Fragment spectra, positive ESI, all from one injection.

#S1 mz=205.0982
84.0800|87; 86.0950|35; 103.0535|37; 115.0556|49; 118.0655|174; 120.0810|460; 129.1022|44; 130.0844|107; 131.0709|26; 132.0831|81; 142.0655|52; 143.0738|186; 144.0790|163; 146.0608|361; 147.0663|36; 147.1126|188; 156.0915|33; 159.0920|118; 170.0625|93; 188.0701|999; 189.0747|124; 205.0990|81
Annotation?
C11H12N2O2, [M+H]+: Tryptophan or an isomer (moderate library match). NC(Cc1c[nH]c2ccccc12)C(=O)O The spectrum does not separate it from O=C(O)CNCc1c[nH]c2ccccc12. (Indoles and derivatives). tR 0.8 min.
Peak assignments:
- m/z 115.0556 C9H7+ (C2H6N2O2 lost)
- m/z 118.0655 C8H8N+ (C3H5NO2 lost)
- m/z 142.0655 C10H8N+ (CH5NO2 lost)
- m/z 144.0790 C10H10N+ (CH3NO2 lost)
- m/z 146.0608 C9H8NO+ (C2H5NO lost)
- m/z 159.0920 C10H11N2+ (CH2O2 lost)
- m/z 188.0701 C11H10NO2+ (NH3 lost)
- m/z 205.0990 precursor

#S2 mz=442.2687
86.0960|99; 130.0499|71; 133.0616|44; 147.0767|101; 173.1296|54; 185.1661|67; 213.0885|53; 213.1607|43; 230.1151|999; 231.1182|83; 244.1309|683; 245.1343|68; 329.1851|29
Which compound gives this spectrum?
Likely formula C20H35N5O6 ([M+H]+, ion C20H36N5O6+). Confidence 0.98. tR 0.8 min.
Peak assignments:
- m/z 86.0960 C5H12N+
- m/z 130.0499 C5H8NO3+
- m/z 133.0616 C4H9N2O3+
- m/z 147.0767 C5H11N2O3+
- m/z 173.1296 C8H17N2O2+
- m/z 185.1661 C10H21N2O+
- m/z 213.1607 C11H21N2O2+
Chance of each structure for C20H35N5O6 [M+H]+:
- CCC(C)C(N)C(=O)NC(C(=O)N1CCCC1C(=O)NC(CC(N)=O)C(=O)O)C(C)C (in silico), p=8%
- CC(C)CC(N)C(=O)NC(C(=O)N1CCCC1C(=O)NC(CC(N)=O)C(=O)O)C(C)C (in silico), p=4%
- none of these, p=88%

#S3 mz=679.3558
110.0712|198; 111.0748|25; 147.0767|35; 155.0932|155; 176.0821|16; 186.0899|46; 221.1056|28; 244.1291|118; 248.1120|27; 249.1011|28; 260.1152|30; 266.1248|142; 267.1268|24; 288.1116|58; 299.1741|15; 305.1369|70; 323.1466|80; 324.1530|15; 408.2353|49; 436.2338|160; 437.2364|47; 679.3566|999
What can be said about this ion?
Likely formula C29H46N10O9 ([M+H]+, ion C29H47N10O9+). Class: Polypeptides. Confidence 0.97. tR 0.9 min.
Peak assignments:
- m/z 110.0712 C5H8N3+
- m/z 147.0767 C5H11N2O3+
- m/z 155.0932 C6H11N4O+
- m/z 176.0821 C9H10N3O+
- m/z 186.0899 C12H12NO+
- m/z 221.1056 C15H13N2+
- m/z 249.1011 C16H13N2O+
- m/z 679.3566 precursor
Chance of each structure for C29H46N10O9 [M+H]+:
- CC(C)CC(NC(=O)CNC(=O)C(CCC(N)=O)NC(=O)C(N)Cc1cnc[nH]1)C(=O)N1CCCC1C(=O)NC(CCC(N)=O)C(=O)O, p=30%
- CCC(C)C(NC(=O)CNC(=O)C(CCC(N)=O)NC(=O)C(N)Cc1cnc[nH]1)C(=O)N1CCCC1C(=O)NC(CCC(N)=O)C(=O)O (in silico), p=4%
- none of these, p=66%

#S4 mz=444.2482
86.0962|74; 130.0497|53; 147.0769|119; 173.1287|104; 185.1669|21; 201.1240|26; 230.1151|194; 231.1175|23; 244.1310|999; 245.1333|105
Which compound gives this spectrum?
Likely formula C19H33N5O7 ([M+H]+, ion C19H34N5O7+). Confidence 0.97. tR 0.9 min.
Peak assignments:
- m/z 86.0962 C5H12N+
- m/z 130.0497 C5H8NO3+
- m/z 147.0769 C5H11N2O3+
- m/z 173.1287 C8H17N2O2+
Chance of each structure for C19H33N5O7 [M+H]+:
- CCC(C)C(NC(=O)C(N)CO)C(=O)N1CCCC1C(=O)NC(CCC(N)=O)C(=O)O (in silico), p=9%
- CC(C)CC(NC(=O)C(N)CO)C(=O)N1CCCC1C(=O)NC(CCC(N)=O)C(=O)O (in silico), p=6%
- none of these, p=85%

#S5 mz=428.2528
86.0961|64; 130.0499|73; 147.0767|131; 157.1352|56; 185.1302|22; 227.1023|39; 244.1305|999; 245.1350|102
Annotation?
Likely formula C19H33N5O6 ([M+H]+, ion C19H34N5O6+). Class: Polypeptides. Confidence 1.00. tR 0.9 min.
Peak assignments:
- m/z 86.0961 C5H12N+
- m/z 130.0499 C5H8NO3+
- m/z 147.0767 C5H11N2O3+
Chance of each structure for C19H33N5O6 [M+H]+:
- CCC(C)C(NC(=O)C(C)N)C(=O)N1CCCC1C(=O)NC(CCC(N)=O)C(=O)O (in silico), p=14%
- CC(C)CC(NC(=O)C(C)N)C(=O)N1CCCC1C(=O)NC(CCC(N)=O)C(=O)O (in silico), p=9%
- none of these, p=77%

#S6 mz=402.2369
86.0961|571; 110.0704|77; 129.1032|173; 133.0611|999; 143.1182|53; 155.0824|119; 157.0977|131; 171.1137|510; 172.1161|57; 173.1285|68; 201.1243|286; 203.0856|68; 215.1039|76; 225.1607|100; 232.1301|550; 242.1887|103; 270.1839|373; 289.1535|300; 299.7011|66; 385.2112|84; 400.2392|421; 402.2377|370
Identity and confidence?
Likely formula C17H31N5O6 ([M+H]+, ion C17H32N5O6+). Confidence 0.98. tR 0.9 min.
Peak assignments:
- m/z 86.0961 C5H12N+
- m/z 110.0704 C5H8N3+
- m/z 129.1032 C6H13N2O+
- m/z 133.0611 C4H9N2O3+
- m/z 143.1182 C7H15N2O+
- m/z 155.0824 C7H11N2O2+
- m/z 157.0977 C7H13N2O2+
- m/z 171.1137 C8H15N2O2+
- m/z 173.1285 C8H17N2O2+
- m/z 201.1243 C9H17N2O3+
- m/z 225.1607 C12H21N2O2+
- m/z 289.1535 C16H21N2O3+
- m/z 385.2112 C17H29N4O6+ (NH3 lost)
- m/z 402.2377 precursor
Chance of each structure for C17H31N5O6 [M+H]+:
- CCC(C)C(N)C(=O)NCC(=O)NC(C(=O)NC(CC(N)=O)C(=O)O)C(C)C (in silico), p=7%
- CC(C)CC(N)C(=O)NCC(=O)NC(C(=O)NC(CC(N)=O)C(=O)O)C(C)C (in silico), p=5%
- none of these, p=88%

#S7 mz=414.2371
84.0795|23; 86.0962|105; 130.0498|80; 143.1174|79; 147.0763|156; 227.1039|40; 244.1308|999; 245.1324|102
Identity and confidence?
Likely formula C18H31N5O6 ([M+H]+, ion C18H32N5O6+). Class: Polypeptides. Confidence 0.99. tR 1.0 min.
Peak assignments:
- m/z 86.0962 C5H12N+
- m/z 130.0498 C5H8NO3+
- m/z 143.1174 C7H15N2O+
- m/z 147.0763 C5H11N2O3+
Chance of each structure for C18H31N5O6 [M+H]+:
- CCC(C)C(NC(=O)CN)C(=O)N1CCCC1C(=O)NC(CCC(N)=O)C(=O)O (in silico), p=11%
- CC(C)CC(NC(=O)CN)C(=O)N1CCCC1C(=O)NC(CCC(N)=O)C(=O)O (in silico), p=5%
- none of these, p=84%

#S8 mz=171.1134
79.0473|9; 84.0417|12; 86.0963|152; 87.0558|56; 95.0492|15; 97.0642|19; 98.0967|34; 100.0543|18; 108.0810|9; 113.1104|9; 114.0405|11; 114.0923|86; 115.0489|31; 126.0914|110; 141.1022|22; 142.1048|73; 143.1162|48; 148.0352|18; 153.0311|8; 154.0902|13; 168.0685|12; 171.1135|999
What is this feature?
Likely formula C8H14N2O2 ([M+H]+, ion C8H15N2O2+). Class: Carboxylic acids and derivatives. Confidence 0.96. tR 1.0 min.
Peak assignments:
- m/z 86.0963 C5H12N+ (C3H3NO2 lost)
- m/z 87.0558 C3H7N2O+ (C5H8O lost)
- m/z 95.0492 C6H7O+ (C2H8N2O lost)
- m/z 97.0642 C6H9O+ (C2H6N2O lost)
- m/z 98.0967 C6H12N+ (C2H3NO2 lost)
- m/z 108.0810 C7H10N+ (CH5NO2 lost)
- m/z 114.0923 C6H12NO+ (C2H3NO lost)
- m/z 115.0489 C4H7N2O2+ (C4H8 lost)
- m/z 126.0914 C7H12NO+ (CH3NO lost)
- m/z 141.1022 C7H13N2O+ (CH2O lost)
- m/z 143.1162 C7H15N2O+ (CO lost)
- m/z 171.1135 precursor
Chance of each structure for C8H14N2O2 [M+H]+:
- 3-(2-methylpropyl)piperazine-2,5-dione, CC(C)CC1NC(=O)CNC1=O, p=35%
- CCC(C)C1NC(=O)CNC1=O, p=15%
- none of these, p=50%

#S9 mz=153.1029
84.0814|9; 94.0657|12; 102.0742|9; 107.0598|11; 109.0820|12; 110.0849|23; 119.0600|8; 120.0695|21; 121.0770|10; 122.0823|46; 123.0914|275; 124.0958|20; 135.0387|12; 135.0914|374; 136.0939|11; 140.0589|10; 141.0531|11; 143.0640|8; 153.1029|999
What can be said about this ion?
The ion is C8H13N2O+. Confidence 1.00. tR 1.0 min.
Peak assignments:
- m/z 123.0914 C7H11N2+ (CH2O lost)
- m/z 135.0914 C8H11N2+ (H2O lost)
- m/z 153.1029 precursor

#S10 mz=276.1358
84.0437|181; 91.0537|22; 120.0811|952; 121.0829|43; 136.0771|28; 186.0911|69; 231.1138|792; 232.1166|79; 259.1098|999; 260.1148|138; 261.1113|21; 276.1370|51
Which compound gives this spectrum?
The ion is C14H18N3O3+. Confidence 1.00. tR 1.1 min.
Peak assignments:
- m/z 84.0437 C4H6NO+
- m/z 120.0811 C8H10N+
- m/z 186.0911 C12H12NO+ (C2H6N2O2 lost)
- m/z 231.1138 C13H15N2O2+ (CH3NO lost)
- m/z 259.1098 C14H15N2O3+ (NH3 lost)
Chance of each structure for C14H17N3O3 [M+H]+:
- Cyclo(S-Phe-S-Gln), NC(=O)CCC1NC(=O)C(Cc2ccccc2)NC1=O, p=30%
- none of these, p=70%

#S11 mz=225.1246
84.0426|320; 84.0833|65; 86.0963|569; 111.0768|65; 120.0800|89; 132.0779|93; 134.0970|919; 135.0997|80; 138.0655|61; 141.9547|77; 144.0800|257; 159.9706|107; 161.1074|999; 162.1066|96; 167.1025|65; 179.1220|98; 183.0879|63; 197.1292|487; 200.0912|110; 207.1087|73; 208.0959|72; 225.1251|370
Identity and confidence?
The ion is C11H17N2O3+. Confidence 0.98. tR 1.2 min.
Peak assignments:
- m/z 84.0426 C4H6NO+
- m/z 86.0963 C5H12N+
- m/z 120.0800 C8H10N+
- m/z 134.0970 C9H12N+ (C2H5NO3 lost)
- m/z 144.0800 C10H10N+ (CH7NO3 lost)
- m/z 161.1074 C10H13N2+ (CH2O2 + H2O lost)
- m/z 197.1292 C10H17N2O2+ (CO lost)
- m/z 208.0959 C11H14NO3+ (NH3 lost)
- m/z 225.1251 precursor
Chance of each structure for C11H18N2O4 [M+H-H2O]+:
- Pyroglutamylleucine, CC(C)CC(NC(=O)C1CCC(=O)N1)C(=O)O, p=17%
- CC(C)CC1NC(=O)C(CCC(=O)O)NC1=O, p=6%
- 3-(5-butan-2-yl-3,6-dioxopiperazin-2-yl)propanoic acid, CCC(C)C1NC(=O)C(CCC(=O)O)NC1=O, p=4%
- none of these, p=73%

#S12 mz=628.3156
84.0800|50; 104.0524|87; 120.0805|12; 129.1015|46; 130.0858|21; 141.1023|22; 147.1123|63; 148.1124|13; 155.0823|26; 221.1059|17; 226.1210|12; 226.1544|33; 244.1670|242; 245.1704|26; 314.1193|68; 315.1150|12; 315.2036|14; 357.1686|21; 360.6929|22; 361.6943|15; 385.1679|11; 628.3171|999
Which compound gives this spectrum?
Likely formula C27H45N7O8S ([M+H]+, ion C27H46N7O8S+). Confidence 0.93. tR 1.2 min.
Peak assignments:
- m/z 84.0800 C5H10N+
- m/z 104.0524 C4H10NS+
- m/z 120.0805 C8H10N+
- m/z 129.1015 C6H13N2O+
- m/z 130.0858 C6H12NO2+
- m/z 141.1023 C7H13N2O+
- m/z 147.1123 C6H15N2O2+
- m/z 148.1124 C10H14N+
- m/z 155.0823 C7H11N2O2+
- m/z 226.1544 C11H20N3O2+
- m/z 628.3171 precursor
Chance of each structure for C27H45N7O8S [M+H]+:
- CSCCC(NC(=O)C(C)NC(=O)C1CCC(=O)N1)C(=O)NC(C)C(=O)N1CCCC1C(=O)NC(CCCCN)C(=O)O (in silico), p=20%
- none of these, p=80%

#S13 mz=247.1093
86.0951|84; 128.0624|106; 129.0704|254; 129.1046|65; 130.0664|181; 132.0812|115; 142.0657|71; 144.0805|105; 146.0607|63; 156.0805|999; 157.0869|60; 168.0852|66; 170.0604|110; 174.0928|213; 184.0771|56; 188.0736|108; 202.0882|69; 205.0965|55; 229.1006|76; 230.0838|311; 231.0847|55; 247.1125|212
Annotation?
Likely formula C13H14N2O3 ([M+H]+, ion C13H15N2O3+). Confidence 0.91. tR 1.3 min.
Peak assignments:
- m/z 129.0704 C10H9+
- m/z 130.0664 C9H8N+
- m/z 132.0812 C9H10N+
- m/z 142.0657 C10H8N+
- m/z 144.0805 C10H10N+
- m/z 146.0607 C9H8NO+
- m/z 156.0805 C11H10N+ (C2H5NO3 lost)
- m/z 170.0604 C11H8NO+ (C2H7NO2 lost)
- m/z 184.0771 C12H10NO+ (CH5NO2 lost)
- m/z 205.0965 C11H13N2O2+ (C2H2O lost)
Chance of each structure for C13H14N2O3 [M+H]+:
- O=C(O)C1Cc2c([nH]c3ccccc23)C(CO)N1, p=43%
- 2-amino-5-(1H-indol-3-yl)-4-oxopentanoic acid, NC(CC(=O)Cc1c[nH]c2ccccc12)C(=O)O, p=4%
- none of these, p=53%

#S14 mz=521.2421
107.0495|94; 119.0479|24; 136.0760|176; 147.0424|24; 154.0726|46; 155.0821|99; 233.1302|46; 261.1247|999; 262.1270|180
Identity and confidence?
The ion is C28H33N4O6+. Confidence 1.00. tR 1.3 min.
Peak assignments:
- m/z 107.0495 C7H7O+
- m/z 136.0760 C8H10NO+
- m/z 155.0821 C7H11N2O2+

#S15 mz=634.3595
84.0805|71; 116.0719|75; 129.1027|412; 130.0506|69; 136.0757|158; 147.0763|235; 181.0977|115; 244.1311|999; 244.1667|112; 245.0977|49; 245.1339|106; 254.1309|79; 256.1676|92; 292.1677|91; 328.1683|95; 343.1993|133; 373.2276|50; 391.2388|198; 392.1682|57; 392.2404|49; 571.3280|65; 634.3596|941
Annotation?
Likely formula C30H47N7O8 ([M+H]+, ion C30H48N7O8+). Confidence 0.99. tR 1.5 min.
Peak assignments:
- m/z 84.0805 C5H10N+
- m/z 116.0719 C5H10NO2+
- m/z 129.1027 C6H13N2O+
- m/z 130.0506 C5H8NO3+
- m/z 136.0757 C8H10NO+
- m/z 147.0763 C5H11N2O3+
- m/z 181.0977 C9H13N2O2+
- m/z 373.2276 C13H33N4O8+
- m/z 571.3280 C29H43N6O6+ (CH5NO2 lost)
- m/z 634.3596 precursor
Chance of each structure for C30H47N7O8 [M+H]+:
- CC(C)C(NC(=O)C(CCCCN)NC(=O)C(N)Cc1ccc(O)cc1)C(=O)N1CCCC1C(=O)NC(CCC(N)=O)C(=O)O (in silico), p=12%
- CC(C)C(NC(=O)C(Cc1ccc(O)cc1)NC(=O)C(N)CCCCN)C(=O)N1CCCC1C(=O)NC(CCC(N)=O)C(=O)O (in silico), p=3%
- none of these, p=85%

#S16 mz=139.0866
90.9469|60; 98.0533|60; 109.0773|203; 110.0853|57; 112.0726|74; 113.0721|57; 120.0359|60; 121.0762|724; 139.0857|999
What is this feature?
Likely formula C7H10N2O ([M+H]+, ion C7H11N2O+). Confidence 0.84. tR 1.6 min.
Peak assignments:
- m/z 109.0773 C6H9N2+ (CH2O lost)
- m/z 113.0721 C5H9N2O+ (C2H2 lost)
- m/z 121.0762 C7H9N2+ (H2O lost)
- m/z 139.0857 precursor

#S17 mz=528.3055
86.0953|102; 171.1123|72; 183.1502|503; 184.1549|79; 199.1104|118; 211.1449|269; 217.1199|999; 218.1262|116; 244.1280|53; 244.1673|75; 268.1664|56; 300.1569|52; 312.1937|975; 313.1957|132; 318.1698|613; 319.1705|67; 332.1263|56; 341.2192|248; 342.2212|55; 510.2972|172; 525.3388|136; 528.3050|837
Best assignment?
Likely formula C24H41N5O8 ([M+H]+, ion C24H42N5O8+). Class: Polypeptides. Confidence 0.99. tR 1.7 min.
Peak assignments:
- m/z 86.0953 C5H12N+
- m/z 171.1123 C8H15N2O2+
- m/z 183.1502 C10H19N2O+
- m/z 199.1104 C14H15O+
- m/z 211.1449 C11H19N2O2+
- m/z 244.1280 C10H18N3O4+
- m/z 300.1569 C13H22N3O5+
- m/z 312.1937 C15H26N3O4+
- m/z 318.1698 C18H24NO4+
- m/z 528.3050 precursor
Chance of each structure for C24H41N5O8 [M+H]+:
- CCC(C)C(NC(=O)C1CCCN1)C(=O)NC(C(=O)N1CCCC1C(=O)NC(C(=O)O)C(C)O)C(C)O (in silico), p=8%
- CC(C)CC(NC(=O)C1CCCN1)C(=O)NC(C(=O)N1CCCC1C(=O)NC(C(=O)O)C(C)O)C(C)O (in silico), p=5%
- none of these, p=87%

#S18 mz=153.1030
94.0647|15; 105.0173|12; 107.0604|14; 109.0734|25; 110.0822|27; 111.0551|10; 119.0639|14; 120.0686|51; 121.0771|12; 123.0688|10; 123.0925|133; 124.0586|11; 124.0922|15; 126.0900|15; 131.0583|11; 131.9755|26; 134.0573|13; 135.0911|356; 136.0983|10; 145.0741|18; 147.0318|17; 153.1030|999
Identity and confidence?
Likely formula C8H12N2O ([M+H]+, ion C8H13N2O+). Confidence 0.92. tR 1.7 min.
Peak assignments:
- m/z 94.0647 C6H8N+ (C2H5NO lost)
- m/z 123.0925 C7H11N2+ (CH2O lost)
- m/z 126.0900 C7H12NO+ (HCN lost)
- m/z 135.0911 C8H11N2+ (H2O lost)
- m/z 153.1030 precursor
Chance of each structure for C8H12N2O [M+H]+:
- 2-(3,6-dimethylpyrazin-2-yl)ethanol, Cc1cnc(C)c(CCO)n1, p=30%
- 2-(5,6-dimethylpyrazin-2-yl)ethanol, Cc1ncc(CCO)nc1C, p=7%
- Cc1cnc(CCO)c(C)n1 (in silico), p=6%
- none of these, p=57%

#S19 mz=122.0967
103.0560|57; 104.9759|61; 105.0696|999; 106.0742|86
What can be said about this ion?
The ion is C8H12N+. Class: Benzene and substituted derivatives. Confidence 1.00. tR 1.8 min.
Peak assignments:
- m/z 105.0696 C8H9+ (NH3 lost)

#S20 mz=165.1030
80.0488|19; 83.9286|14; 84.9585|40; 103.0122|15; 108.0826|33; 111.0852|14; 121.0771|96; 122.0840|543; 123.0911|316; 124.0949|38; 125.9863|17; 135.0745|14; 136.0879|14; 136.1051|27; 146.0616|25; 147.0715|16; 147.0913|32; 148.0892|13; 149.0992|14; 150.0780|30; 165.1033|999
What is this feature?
Likely formula C9H12N2O ([M+H]+, ion C9H13N2O+). Class: Diazines. Confidence 0.97. tR 2.0 min.
Peak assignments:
- m/z 121.0771 C7H9N2+ (C2H4O lost)
- m/z 123.0911 C7H11N2+ (C2H2O lost)
- m/z 147.0913 C9H11N2+ (H2O lost)
- m/z 165.1033 precursor

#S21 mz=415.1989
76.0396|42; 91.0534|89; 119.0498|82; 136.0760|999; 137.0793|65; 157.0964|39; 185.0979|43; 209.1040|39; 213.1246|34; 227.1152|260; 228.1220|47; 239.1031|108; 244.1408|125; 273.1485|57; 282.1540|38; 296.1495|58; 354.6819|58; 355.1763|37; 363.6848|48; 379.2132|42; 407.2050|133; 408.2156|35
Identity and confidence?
Unknown. tR 2.1 min.

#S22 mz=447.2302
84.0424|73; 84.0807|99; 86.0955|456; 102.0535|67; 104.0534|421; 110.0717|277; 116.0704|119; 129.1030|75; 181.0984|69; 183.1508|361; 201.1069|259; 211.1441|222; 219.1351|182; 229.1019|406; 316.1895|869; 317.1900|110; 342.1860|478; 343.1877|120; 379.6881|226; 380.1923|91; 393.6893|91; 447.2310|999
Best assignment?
Likely formula C19H34N4O6S ([M+H]+, ion C19H35N4O6S+). Confidence 0.99. tR 2.1 min.
Peak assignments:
- m/z 84.0807 C5H10N+
- m/z 86.0955 C5H12N+
- m/z 104.0534 C4H10NS+
- m/z 110.0717 C5H8N3+
- m/z 116.0704 C5H10NO2+
- m/z 129.1030 C6H13N2O+
- m/z 201.1069 C9H17N2OS+
- m/z 211.1441 C11H19N2O2+
- m/z 219.1351 C9H19N2O4+
- m/z 342.1860 C16H28N3O3S+
- m/z 447.2310 precursor
Chance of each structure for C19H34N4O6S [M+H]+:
- CSCCC(N)C(=O)N1CCCC1C(=O)NC(CC(C)C)C(=O)NC(CO)C(=O)O (in silico), p=8%
- CCC(C)C(NC(=O)C1CCCN1C(=O)C(N)CCSC)C(=O)NC(CO)C(=O)O (in silico), p=7%
- none of these, p=85%

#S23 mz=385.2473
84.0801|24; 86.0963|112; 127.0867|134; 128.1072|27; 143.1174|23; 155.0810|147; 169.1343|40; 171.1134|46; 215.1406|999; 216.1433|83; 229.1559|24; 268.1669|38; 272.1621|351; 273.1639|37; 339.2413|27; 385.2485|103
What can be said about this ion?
Likely formula C18H32N4O5 ([M+H]+, ion C18H33N4O5+). Class: Polypeptides. Confidence 0.99. tR 2.4 min.
Peak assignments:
- m/z 86.0963 C5H12N+
- m/z 127.0867 C6H11N2O+
- m/z 155.0810 C7H11N2O2+
- m/z 171.1134 C8H15N2O2+
Chance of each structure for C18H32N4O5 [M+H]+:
- CCC(C)C(N)C(=O)NCC(=O)N1CCCC1C(=O)NC(C(=O)O)C(C)C (in silico), p=11%
- CC(C)CC(N)C(=O)NCC(=O)N1CCCC1C(=O)NC(C(=O)O)C(C)C (in silico), p=11%
- none of these, p=78%

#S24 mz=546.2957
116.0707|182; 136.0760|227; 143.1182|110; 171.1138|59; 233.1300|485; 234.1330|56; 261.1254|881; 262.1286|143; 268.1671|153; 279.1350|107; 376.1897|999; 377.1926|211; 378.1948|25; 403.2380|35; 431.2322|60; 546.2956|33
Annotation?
Likely formula C27H39N5O7 ([M+H]+, ion C27H40N5O7+). Class: Polypeptides. Confidence 1.00. tR 2.4 min.
Peak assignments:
- m/z 116.0707 C5H10NO2+
- m/z 136.0760 C8H10NO+
- m/z 143.1182 C7H15N2O+
- m/z 171.1138 C8H15N2O2+
- m/z 546.2956 precursor
Chance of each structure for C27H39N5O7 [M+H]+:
- CC(N)C(=O)NC(C(=O)N1CCCC1C(=O)NC(Cc1ccc(O)cc1)C(=O)N1CCCC1C(=O)O)C(C)C, p=9%
- CCC(C)C(NC(=O)CN)C(=O)N1CCCC1C(=O)NC(Cc1ccc(O)cc1)C(=O)N1CCCC1C(=O)O (in silico), p=3%
- none of these, p=88%

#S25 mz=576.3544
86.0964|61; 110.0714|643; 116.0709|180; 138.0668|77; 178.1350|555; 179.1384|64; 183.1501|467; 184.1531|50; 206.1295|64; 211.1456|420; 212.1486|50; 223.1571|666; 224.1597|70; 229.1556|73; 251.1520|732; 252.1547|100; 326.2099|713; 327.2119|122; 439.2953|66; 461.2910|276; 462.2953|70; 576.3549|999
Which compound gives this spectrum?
Likely formula C28H45N7O6 ([M+H]+, ion C28H46N7O6+). Class: Polypeptides. Confidence 1.00. tR 2.4 min.
Peak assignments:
- m/z 86.0964 C5H12N+
- m/z 110.0714 C5H8N3+
- m/z 116.0709 C5H10NO2+
- m/z 138.0668 C6H8N3O+
- m/z 183.1501 C10H19N2O+
- m/z 229.1556 C11H21N2O3+
- m/z 576.3549 precursor
Chance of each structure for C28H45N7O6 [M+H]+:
- CC(C)CC(NC(=O)C1CCCN1C(=O)C(CC(C)C)NC(=O)C(N)Cc1cnc[nH]1)C(=O)N1CCCC1C(=O)O, p=13%
- CCC(C)C(NC(=O)C1CCCN1C(=O)C(NC(=O)C(N)Cc1cnc[nH]1)C(C)CC)C(=O)N1CCCC1C(=O)O (in silico), p=4%
- CCC(C)C(NC(=O)C(N)Cc1cnc[nH]1)C(=O)N1CCCC1C(=O)NC(CC(C)C)C(=O)N1CCCC1C(=O)O (in silico), p=3%
- none of these, p=80%

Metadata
Organism listed for the study: Escherichia coli
Acquired on: maXis 4G
Extract: solid-phase extraction, methanol eluate
Material: culture supernatant
Medium: tryptic soy broth
Dataset: AMG Bloom Attack
